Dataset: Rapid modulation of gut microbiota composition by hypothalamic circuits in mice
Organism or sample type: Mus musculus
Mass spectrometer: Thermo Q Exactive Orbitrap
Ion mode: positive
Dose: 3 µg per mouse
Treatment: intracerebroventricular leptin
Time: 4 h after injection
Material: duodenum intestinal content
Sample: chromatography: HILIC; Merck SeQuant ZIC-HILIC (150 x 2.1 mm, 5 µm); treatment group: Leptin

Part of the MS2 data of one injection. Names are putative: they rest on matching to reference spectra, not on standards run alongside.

{"id": 1, "precursor": 118.0862, "energy": 53, "rtS": 1506, "charge": "1+", "ms2": [[52.018, 70, "C3H2N+ (loss of C2H10O2)"], [56.050, 75, "C3H6N+ (loss of C2H6O2)"], [58.066, 19, "C3H8N+ (loss of C2H4O2)"], [74.060, 100, "C3H8NO+ (loss of C2H4O)"], [79.022, 20], [79.029, 50], [92.003, 23], [102.055, 32, "C4H8NO2+ (loss of CH4)"], [103.054, 28]]}
Interpretation: Composition C5H12NO2+; not identified further. Estimated probability 0.99.

{"id": 2, "precursor": 100.0757, "energy": 53, "rtS": 1507, "charge": "1+", "ms2": [[56.050, 4, "C3H6N+ (loss of C2H4O)"], [58.065, 9, "C3H8N+ (loss of C2H2O)"], [60.044, 4, "C2H6NO+ (loss of C3H4)"], [61.029, 39], [61.040, 68], [66.067, 4], [70.065, 7, "C4H8N+ (loss of CH2O)"], [72.044, 39, "C3H6NO+ (loss of C2H4)"], [86.060, 5, "C4H8NO+ (loss of CH2)"], [87.068, 100]]}
Interpretation: Composition C5H10NO+; not identified further. Estimated probability 0.90.

{"id": 3, "precursor": 520.5088, "energy": 53, "rtS": 1507, "charge": "1+", "ms2": [[55.055, 32, "C4H7+"], [67.054, 16, "C5H7+"], [79.054, 20, "C6H7+"], [82.065, 10, "C5H8N+"], [91.054, 9, "C7H7+"], [92.005, 29], [218.092, 9], [264.269, 23, "C18H34N+"], [467.970, 9], [520.511, 100, "C34H66NO2+ precursor"]]}
Interpretation: Fragments are those of a ceramide. Mass fits Cer 18:1;O2/16:0, C34H67NO3, as [M+H-H2O]+.

{"id": 4, "precursor": 166.0862, "energy": 53, "rtS": 1509, "charge": "1+", "ms2": [[79.054, 5, "C6H7+ (loss of C3H5NO2)"], [91.054, 7, "C7H7+ benzyl/tropylium"], [95.049, 12, "C6H7O+ (loss of C3H5NO)"], [103.054, 42, "C8H7+ (loss of CH5NO2)"], [120.081, 100, "C8H10N+ phenylalanine immonium"]]}
Interpretation: Level 2: Phenylalanine | C9H11NO2 | [M+H]+ | c1ccccc1CC(N)C(=O)O. Class: Organic acids and derivatives > Carboxylic acids and derivatives.

{"id": 5, "precursor": 104.1069, "energy": 53, "rtS": 1510, "charge": "1+", "ms2": [[58.065, 100, "C3H8N+ (loss of C2H6O)"], [60.081, 16, "C3H10N+ (loss of C2H4O)"], [69.034, 4], [86.060, 6], [87.044, 11], [104.107, 68, "C5H14NO+ precursor"]]}
Interpretation: Composition C5H14NO+; not identified further. Likely class: Organonitrogen compounds. Possibly formed in the source. Estimated probability 1.00.

{"id": 6, "precursor": 151.0614, "energy": 53, "rtS": 1513, "charge": "1+", "ms2": [[55.029, 5, "C2H3N2+ (loss of C4H4N2O)"], [69.045, 3, "C3H5N2+ (loss of C3H2N2O)"], [81.045, 3, "C4H5N2+ (loss of C2H2N2O)"], [82.040, 4, "C3H4N3+ (loss of C3H3NO)"], [94.040, 5, "C4H4N3+ (loss of C2H3NO)"], [108.056, 3, "C5H6N3+ (loss of HNCO)"], [110.035, 12, "C4H4N3O+ (loss of C2H3N)"], [124.050, 4, "C5H6N3O+ (loss of HCN)"], [133.051, 7, "C6H5N4+ (loss of H2O)"], [151.062, 100, "C6H7N4O+ precursor"]]}
Interpretation: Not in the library, but it fragments like Hypoxanthine (O=c1[nH]cnc2[nH]cnc12) offset by +14.0157 = +CH2. 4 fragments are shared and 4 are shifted. Likely C6H6N4O, observed as [M+H]+. Treat the relationship as a lead only.

{"id": 7, "precursor": 356.3518, "energy": 53, "rtS": 1513, "charge": "1+", "ms2": [[57.070, 9, "C4H9+"], [70.065, 19, "C4H8N+"], [72.081, 99, "C4H10N+"], [90.091, 17, "C4H12NO+"], [92.002, 31], [178.091, 10], [188.839, 10], [233.919, 11], [311.295, 14, "C20H39O2+ (loss of C2H7N)"], [356.352, 100, "C22H46NO2+ precursor"]]}
Interpretation: C22H46NO2+; most likely C22H45NO2 as [M+H]+. No structure assigned. Likely class: Fatty Acyls. Estimated probability 0.96.
Ranked candidates for C22H45NO2 [M+H]+: 2-(dimethylamino)ethyl octadecanoate, CCCCCCCCCCCCCCCCCC(=O)OCCN(C)C, p=0.28; 1-(dimethylamino)ethyl octadecanoate, CCCCCCCCCCCCCCCCCC(=O)OC(C)N(C)C, p=0.04; not listed, p=0.68

{"id": 8, "precursor": 95.0603, "energy": 53, "rtS": 1516, "charge": "1+", "ms2": [[54.034, 100, "C3H4N+ (loss of C2H3N)"]]}
Interpretation: Composition C5H7N2+; not identified further. Possibly formed in the source. Estimated probability 1.00.

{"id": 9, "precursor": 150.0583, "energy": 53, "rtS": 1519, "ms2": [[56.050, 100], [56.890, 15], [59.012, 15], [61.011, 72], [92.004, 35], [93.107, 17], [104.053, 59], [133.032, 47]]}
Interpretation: No annotation.

{"id": 10, "precursor": 118.0861, "energy": 53, "rtS": 1520, "charge": "1+", "ms2": [[52.018, 78, "C3H2N+ (loss of C2H10O2)"], [56.050, 83, "C3H6N+ (loss of C2H6O2)"], [74.060, 100, "C3H8NO+ (loss of C2H4O)"], [79.029, 52], [92.002, 31], [95.049, 20], [102.055, 25, "C4H8NO2+ (loss of CH4)"], [103.055, 29]]}
Interpretation: Composition C5H12NO2+; not identified further. Estimated probability 0.99.

{"id": 11, "precursor": 130.0862, "energy": 53, "rtS": 1522, "charge": "1+", "ms2": [[57.070, 25, "C4H9+ (loss of C2H3NO2)"], [70.065, 10, "C4H8N+ (loss of C2H4O2)"], [71.013, 85, "C3H3O2+ (loss of C3H9N)"], [74.097, 20, "C4H12N+ (loss of C2O2)"], [84.081, 49, "C5H10N+ (loss of CH2O2)"], [85.040, 13], [88.039, 100, "C3H6NO2+ (loss of C3H6)"], [89.079, 6], [123.159, 5], [130.086, 17, "C6H12NO2+ precursor"]]}
Interpretation: C6H12NO2+; most likely C6H11NO2 as [M+H]+. No structure assigned. Likely class: Carboxylic acids and derivatives. Estimated probability 0.97.
Ranked candidates for C6H11NO2 [M+H]+: Pipecolic acid, O=C(O)C1CCCCN1, p=0.33; 2-iminohexanoic acid, CCCCC(=N)C(=O)O, p=0.04; not listed, p=0.63

{"id": 12, "precursor": 88.0757, "energy": 53, "rtS": 1522, "charge": "1+", "ms2": [[58.065, 3, "C3H8N+ (loss of CH2O)"], [69.990, 2], [70.065, 28, "C4H8N+ (loss of H2O)"], [71.013, 24], [88.076, 100, "C4H10NO+ precursor"]]}
Interpretation: C4H10NO+; most likely C4H9NO as [M+H]+. No structure assigned. Estimated probability 0.93.
Ranked candidates for C4H9NO [M+H]+: 2-(1-Aziridinyl)ethanol, OCCN1CC1, p=0.15; pyrrolidin-3-ol, OC1CCNC1, p=0.06; Morpholine, C1COCCN1, p=0.06; 3-aminobutan-2-one, CC(=O)C(C)N, p=0.04; not listed, p=0.69
